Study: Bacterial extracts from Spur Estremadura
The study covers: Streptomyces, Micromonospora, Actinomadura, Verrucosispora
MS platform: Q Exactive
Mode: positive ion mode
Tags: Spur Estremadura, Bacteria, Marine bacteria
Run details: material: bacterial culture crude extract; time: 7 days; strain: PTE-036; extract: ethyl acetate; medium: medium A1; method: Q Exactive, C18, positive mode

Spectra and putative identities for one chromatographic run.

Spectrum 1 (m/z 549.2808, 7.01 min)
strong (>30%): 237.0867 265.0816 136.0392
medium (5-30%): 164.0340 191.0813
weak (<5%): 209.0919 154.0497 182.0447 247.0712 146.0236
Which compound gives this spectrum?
[M+H]+ of Antimycin A (C28H40N2O9); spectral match. CCCCCCC1C(=O)OC(C)C(NC(=O)c2cccc(NC=O)c2O)C(=O)OC(C)C1OC(=O)CC(C)C. Compound class: Carboxylic acids and derivatives.
Assigned peaks: 136.0392: C7H6NO2+ (*c1cccc(NC=O)c1O); 154.0497: C7H8NO3+; 164.0340: C8H6NO3+ (*C(=O)c1cccc(NC=O)c1O); 182.0447: C8H8NO4+; 191.0813: C10H11N2O2+; 209.0919: C10H13N2O3+; 237.0867: C11H13N2O4+; 247.0712: C12H11N2O4+; 265.0816: C12H13N2O5+

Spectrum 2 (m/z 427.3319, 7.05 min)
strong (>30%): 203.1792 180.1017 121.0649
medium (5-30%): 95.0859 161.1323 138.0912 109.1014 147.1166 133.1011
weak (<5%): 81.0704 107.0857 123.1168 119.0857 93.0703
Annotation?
Tentative composition C27H43N2O2+.
Assigned peaks: 81.0704: C6H9+; 95.0859: C7H11+; 109.1014: C8H13+; 121.0649: C8H9O+; 133.1011: C10H13+; 138.0912: C8H12NO+; 147.1166: C11H15+; 161.1323: C12H17+; 180.1017: C10H14NO2+; 203.1792: C15H23+

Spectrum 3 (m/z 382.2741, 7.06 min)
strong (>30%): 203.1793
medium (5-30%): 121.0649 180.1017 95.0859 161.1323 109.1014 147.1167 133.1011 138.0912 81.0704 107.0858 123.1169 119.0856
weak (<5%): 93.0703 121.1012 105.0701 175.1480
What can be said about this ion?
The ion is C25H36NO2+. Likely class: Prenol lipids.
Assigned peaks: 81.0704: C6H9+; 95.0859: C7H11+; 107.0858: C8H11+; 109.1014: C8H13+; 119.0856: C9H11+; 121.0649: C8H9O+; 123.1169: C9H15+; 133.1011: C10H13+; 138.0912: C8H12NO+; 147.1167: C11H15+; 161.1323: C12H17+; 180.1017: C10H14NO2+; 203.1793: C15H23+

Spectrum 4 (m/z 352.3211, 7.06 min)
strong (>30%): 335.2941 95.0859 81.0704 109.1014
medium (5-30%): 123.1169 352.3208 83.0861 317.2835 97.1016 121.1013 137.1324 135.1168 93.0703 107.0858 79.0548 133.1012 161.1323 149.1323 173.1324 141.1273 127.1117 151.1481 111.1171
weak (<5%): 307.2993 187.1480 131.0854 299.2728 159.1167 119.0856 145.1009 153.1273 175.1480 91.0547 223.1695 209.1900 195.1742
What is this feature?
The ion is C22H42NO2+.
Assigned peaks: 79.0548: C6H7+; 81.0704: C6H9+; 83.0861: C6H11+; 93.0703: C7H9+; 95.0859: C7H11+; 97.1016: C7H13+; 107.0858: C8H11+; 109.1014: C8H13+; 111.1171: C8H15+; 119.0856: C9H11+; 121.1013: C9H13+; 123.1169: C9H15+; 127.1117: C8H15O+; 131.0854: C10H11+; 133.1012: C10H13+; 135.1168: C10H15+; 137.1324: C10H17+; 141.1273: C9H17O+; 145.1009: C11H13+; 149.1323: C11H17+; 151.1481: C11H19+; 153.1273: C10H17O+; 159.1167: C12H15+; 161.1323: C12H17+; 173.1324: C13H17+; 175.1480: C13H19+; 187.1480: C14H19+; 299.2728: C22H35+ (loss of 2 H2O + NH3); 307.2993: C21H39O+ (loss of CH3NO); 317.2835: C22H37O+ (loss of H2O + NH3); 335.2941: C22H39O2+ (loss of NH3); 352.3208: C22H42NO2+ precursor

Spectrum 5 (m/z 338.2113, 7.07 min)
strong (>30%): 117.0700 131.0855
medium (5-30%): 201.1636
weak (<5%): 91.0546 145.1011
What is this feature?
The ion is C22H28NO2+.
Assigned peaks: 117.0700: C9H9+; 131.0855: C10H11+; 201.1636: C15H21+

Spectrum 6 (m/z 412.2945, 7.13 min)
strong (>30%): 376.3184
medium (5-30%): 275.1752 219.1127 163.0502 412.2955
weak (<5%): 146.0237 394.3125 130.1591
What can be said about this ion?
No confident match or formula.

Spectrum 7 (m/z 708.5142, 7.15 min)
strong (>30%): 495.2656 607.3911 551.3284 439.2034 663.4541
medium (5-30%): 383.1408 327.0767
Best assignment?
No annotation.

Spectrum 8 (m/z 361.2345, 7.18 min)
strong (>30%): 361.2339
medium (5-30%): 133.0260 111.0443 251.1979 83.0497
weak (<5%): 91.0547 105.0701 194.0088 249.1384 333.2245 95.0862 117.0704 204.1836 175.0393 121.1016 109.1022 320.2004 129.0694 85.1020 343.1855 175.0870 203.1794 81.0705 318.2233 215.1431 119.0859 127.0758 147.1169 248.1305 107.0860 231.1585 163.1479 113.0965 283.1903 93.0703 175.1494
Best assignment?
C20H34NaO4+; most likely C20H34O4 as [M+Na]+. No structure assigned.
Assigned peaks: 81.0705: C6H9+; 83.0497: C5H7O+; 85.1020: C6H13+; 91.0547: C7H7+; 95.0862: C7H11+; 105.0701: C8H9+; 109.1022: C8H13+; 111.0443: C6H7O2+; 117.0704: C9H9+; 121.1016: C9H13+; 129.0694: C10H9+; 133.0260: C6H6NaO2+; 203.1794: C15H23+; 251.1979: C14H28NaO2+; 361.2339: C20H34NaO4+ precursor
Candidates for C20H34O4 [M+Na]+, with the chance of each: 0.11 CCCCCCCCCCCCCC(=O)OCc1ccc(CO)o1 (in silico); 0.89 other

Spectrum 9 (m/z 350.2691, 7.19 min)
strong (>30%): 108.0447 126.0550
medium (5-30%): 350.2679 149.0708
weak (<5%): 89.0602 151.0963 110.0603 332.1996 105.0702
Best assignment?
C21H36NO3+; most likely C21H35NO3 as [M+H]+. No structure assigned.
Assigned peaks: 108.0447: C6H6NO+; 126.0550: C6H8NO2+; 350.2679: C21H36NO3+ precursor
Candidates for C21H35NO3 [M+H]+, with the chance of each: 0.12 N-(3,4-dihydroxyphenyl)-13-methyltetradecanamide, CC(C)CCCCCCCCCCCC(=O)Nc1ccc(O)c(O)c1; 0.88 other

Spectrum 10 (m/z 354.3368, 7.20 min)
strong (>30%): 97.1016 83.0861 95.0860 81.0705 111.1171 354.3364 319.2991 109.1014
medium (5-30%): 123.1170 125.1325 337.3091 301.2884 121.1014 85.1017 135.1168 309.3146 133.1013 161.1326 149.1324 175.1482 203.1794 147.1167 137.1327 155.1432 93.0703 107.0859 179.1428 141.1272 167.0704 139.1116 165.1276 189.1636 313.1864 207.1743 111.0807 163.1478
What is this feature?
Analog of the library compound (NCCCCCCCCCCCCCCCC(=O)C1CCCCC1); mass difference +15.9949, +O. (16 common, 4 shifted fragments) Likely C22H43NO2, observed as [M+H]+. The link is tentative.
Assigned peaks: 81.0705: C6H9+; 83.0861: C6H11+; 85.1017: C6H13+; 93.0703: C7H9+; 95.0860: C7H11+; 97.1016: C7H13+; 107.0859: C8H11+; 109.1014: C8H13+; 111.0807: C7H11O+; 111.1171: C8H15+; 121.1014: C9H13+; 123.1170: C9H15+; 125.1325: C9H17+; 135.1168: C10H15+; 139.1116: C9H15O+; 141.1272: C9H17O+; 149.1324: C11H17+; 163.1478: C12H19+; 165.1276: C11H17O+; 179.1428: C12H19O+; 319.2991: C22H39O+ (loss of H2O + NH3); 354.3364: C22H44NO2+ precursor

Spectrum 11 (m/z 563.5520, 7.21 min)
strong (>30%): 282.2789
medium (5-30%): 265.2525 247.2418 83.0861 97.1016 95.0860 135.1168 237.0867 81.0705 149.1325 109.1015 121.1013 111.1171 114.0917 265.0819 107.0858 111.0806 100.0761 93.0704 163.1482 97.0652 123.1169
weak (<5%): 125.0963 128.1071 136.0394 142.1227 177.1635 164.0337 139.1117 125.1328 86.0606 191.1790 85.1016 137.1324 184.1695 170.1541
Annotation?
The ion is C36H71N2O2+. Likely class: Fatty Acyls.
Assigned peaks: 81.0705: C6H9+; 83.0861: C6H11+; 93.0704: C7H9+; 95.0860: C7H11+; 97.0652: C6H9O+; 97.1016: C7H13+; 100.0761: C5H10NO+; 107.0858: C8H11+; 109.1015: C8H13+; 111.0806: C7H11O+; 111.1171: C8H15+; 114.0917: C6H12NO+; 121.1013: C9H13+; 123.1169: C9H15+; 125.0963: C8H13O+; 128.1071: C7H14NO+; 135.1168: C10H15+; 149.1325: C11H17+; 163.1482: C12H19+; 247.2418: C18H31+; 265.2525: C18H33O+; 282.2789: C18H36NO+

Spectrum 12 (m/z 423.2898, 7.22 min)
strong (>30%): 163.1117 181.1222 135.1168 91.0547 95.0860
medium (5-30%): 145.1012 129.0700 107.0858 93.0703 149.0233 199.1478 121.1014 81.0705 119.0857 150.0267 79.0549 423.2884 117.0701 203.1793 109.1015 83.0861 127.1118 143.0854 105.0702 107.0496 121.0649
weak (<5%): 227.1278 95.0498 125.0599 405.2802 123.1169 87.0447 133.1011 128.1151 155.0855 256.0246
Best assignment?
The ion is C28H39O3+.
Assigned peaks: 79.0549: C6H7+; 81.0705: C6H9+; 83.0861: C6H11+; 91.0547: C7H7+; 93.0703: C7H9+; 95.0498: C6H7O+; 95.0860: C7H11+; 105.0702: C8H9+; 107.0496: C7H7O+; 107.0858: C8H11+; 109.1015: C8H13+; 117.0701: C9H9+; 119.0857: C9H11+; 121.0649: C8H9O+; 121.1014: C9H13+; 123.1169: C9H15+; 125.0599: C7H9O2+; 127.1118: C8H15O+; 129.0700: C10H9+; 135.1168: C10H15+; 143.0854: C11H11+; 145.1012: C11H13+; 149.0233: C8H5O3+; 163.1117: C11H15O+; 181.1222: C11H17O2+; 199.1478: C15H19+; 203.1793: C15H23+; 405.2802: C28H37O2+ (loss of H2O); 423.2884: C28H39O3+ precursor

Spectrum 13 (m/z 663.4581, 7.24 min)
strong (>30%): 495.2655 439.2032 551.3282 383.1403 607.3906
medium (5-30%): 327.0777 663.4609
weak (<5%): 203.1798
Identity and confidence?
No annotation.

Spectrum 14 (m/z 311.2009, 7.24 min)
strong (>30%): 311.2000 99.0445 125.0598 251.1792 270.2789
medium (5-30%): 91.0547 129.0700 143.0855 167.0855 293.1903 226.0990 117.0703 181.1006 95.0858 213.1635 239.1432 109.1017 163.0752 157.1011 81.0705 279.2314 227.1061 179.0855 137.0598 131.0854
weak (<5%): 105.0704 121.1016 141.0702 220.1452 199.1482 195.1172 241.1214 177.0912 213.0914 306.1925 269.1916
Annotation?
The ion is C21H27O2+.
Assigned peaks: 81.0705: C6H9+; 91.0547: C7H7+; 95.0858: C7H11+; 99.0445: C5H7O2+; 105.0704: C8H9+; 109.1017: C8H13+; 117.0703: C9H9+; 121.1016: C9H13+; 125.0598: C7H9O2+; 129.0700: C10H9+; 131.0854: C10H11+; 137.0598: C8H9O2+; 143.0855: C11H11+; 157.1011: C12H13+; 163.0752: C10H11O2+; 167.0855: C13H11+; 179.0855: C14H11+; 181.1006: C14H13+; 213.1635: C16H21+ (loss of C5H6O2); 226.0990: C15H14O2+•; 227.1061: C15H15O2+ (loss of C6H12); 239.1432: C17H19O+ (loss of C4H8O); 251.1792: C19H23+ (loss of C2H4O2); 293.1903: C21H25O+ (loss of H2O); 311.2000: C21H27O2+ precursor

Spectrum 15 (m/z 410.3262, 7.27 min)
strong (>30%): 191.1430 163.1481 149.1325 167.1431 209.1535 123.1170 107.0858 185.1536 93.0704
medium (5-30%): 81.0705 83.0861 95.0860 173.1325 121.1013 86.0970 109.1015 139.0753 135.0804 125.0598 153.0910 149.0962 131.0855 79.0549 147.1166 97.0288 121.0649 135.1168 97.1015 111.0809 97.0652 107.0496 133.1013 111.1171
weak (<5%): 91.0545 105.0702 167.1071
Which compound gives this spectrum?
The ion is C24H44NO4+.
Assigned peaks: 79.0549: C6H7+; 81.0705: C6H9+; 83.0861: C6H11+; 91.0545: C7H7+; 93.0704: C7H9+; 95.0860: C7H11+; 97.0288: C5H5O2+; 97.0652: C6H9O+; 97.1015: C7H13+; 105.0702: C8H9+; 107.0496: C7H7O+; 107.0858: C8H11+; 109.1015: C8H13+; 111.0809: C7H11O+; 111.1171: C8H15+; 121.0649: C8H9O+; 121.1013: C9H13+; 123.1170: C9H15+; 125.0598: C7H9O2+; 131.0855: C10H11+; 133.1013: C10H13+; 135.0804: C9H11O+; 135.1168: C10H15+; 139.0753: C8H11O2+; 147.1166: C11H15+; 149.0962: C10H13O+; 149.1325: C11H17+; 153.0910: C9H13O2+; 163.1481: C12H19+; 167.1071: C10H15O2+; 167.1431: C11H19O+; 173.1325: C13H17+; 185.1536: C11H21O2+; 191.1430: C13H19O+; 209.1535: C13H21O2+

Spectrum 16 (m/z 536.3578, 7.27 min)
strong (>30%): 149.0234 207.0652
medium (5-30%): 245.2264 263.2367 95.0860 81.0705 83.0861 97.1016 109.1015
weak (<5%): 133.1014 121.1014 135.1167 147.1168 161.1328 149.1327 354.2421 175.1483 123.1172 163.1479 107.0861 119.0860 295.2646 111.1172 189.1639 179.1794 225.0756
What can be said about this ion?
C30H50NO7+; most likely C30H46O7 as [M+NH4]+. No structure assigned.
Assigned peaks: 81.0705: C6H9+; 83.0861: C6H11+; 95.0860: C7H11+; 97.1016: C7H13+; 109.1015: C8H13+; 121.1014: C9H13+; 133.1014: C10H13+; 149.0234: C8H5O3+; 207.0652: C11H11O4+; 245.2264: C18H29+; 263.2367: C18H31O+

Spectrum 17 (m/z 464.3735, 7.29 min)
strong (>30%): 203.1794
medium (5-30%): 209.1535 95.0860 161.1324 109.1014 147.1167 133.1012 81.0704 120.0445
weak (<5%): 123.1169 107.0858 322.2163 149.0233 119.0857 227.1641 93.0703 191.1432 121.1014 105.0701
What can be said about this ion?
The ion is C28H50NO4+. Likely class: Prenol lipids.
Assigned peaks: 81.0704: C6H9+; 95.0860: C7H11+; 107.0858: C8H11+; 109.1014: C8H13+; 123.1169: C9H15+; 133.1012: C10H13+; 147.1167: C11H15+; 149.0233: C8H5O3+; 161.1324: C12H17+; 203.1794: C15H23+; 209.1535: C13H21O2+

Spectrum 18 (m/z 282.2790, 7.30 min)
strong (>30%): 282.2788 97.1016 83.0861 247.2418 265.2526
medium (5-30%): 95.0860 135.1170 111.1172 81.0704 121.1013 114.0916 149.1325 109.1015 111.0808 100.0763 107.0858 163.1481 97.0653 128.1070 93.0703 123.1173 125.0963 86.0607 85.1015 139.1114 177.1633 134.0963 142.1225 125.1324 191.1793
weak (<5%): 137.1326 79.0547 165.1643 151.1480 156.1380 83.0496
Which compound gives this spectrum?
FA 18:1 amide, C18H35NO, [M+H]+ (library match). Double-bond position and branching are not determined. Class: fatty acid amide.
Assigned peaks: 81.0704: C6H9+; 83.0496: C5H7O+; 83.0861: C6H11+; 85.1015: C6H13+; 86.0607: C4H8NO+; 93.0703: C7H9+; 95.0860: C7H11+; 97.0653: C6H9O+; 97.1016: C7H13+; 100.0763: C5H10NO+; 107.0858: C8H11+; 109.1015: C8H13+; 111.0808: C7H11O+; 111.1172: C8H15+; 114.0916: C6H12NO+; 121.1013: C9H13+; 123.1173: C9H15+; 125.0963: C8H13O+; 125.1324: C9H17+; 128.1070: C7H14NO+; 135.1170: C10H15+; 137.1326: C10H17+; 139.1114: C9H15O+; 142.1225: C8H16NO+; 149.1325: C11H17+; 151.1480: C11H19+; 156.1380: C9H18NO+; 165.1643: C12H21+; 247.2418: C18H31+ (loss of H2O + NH3); 265.2526: C18H33O+ (loss of NH3); 282.2788: C18H36NO+ precursor
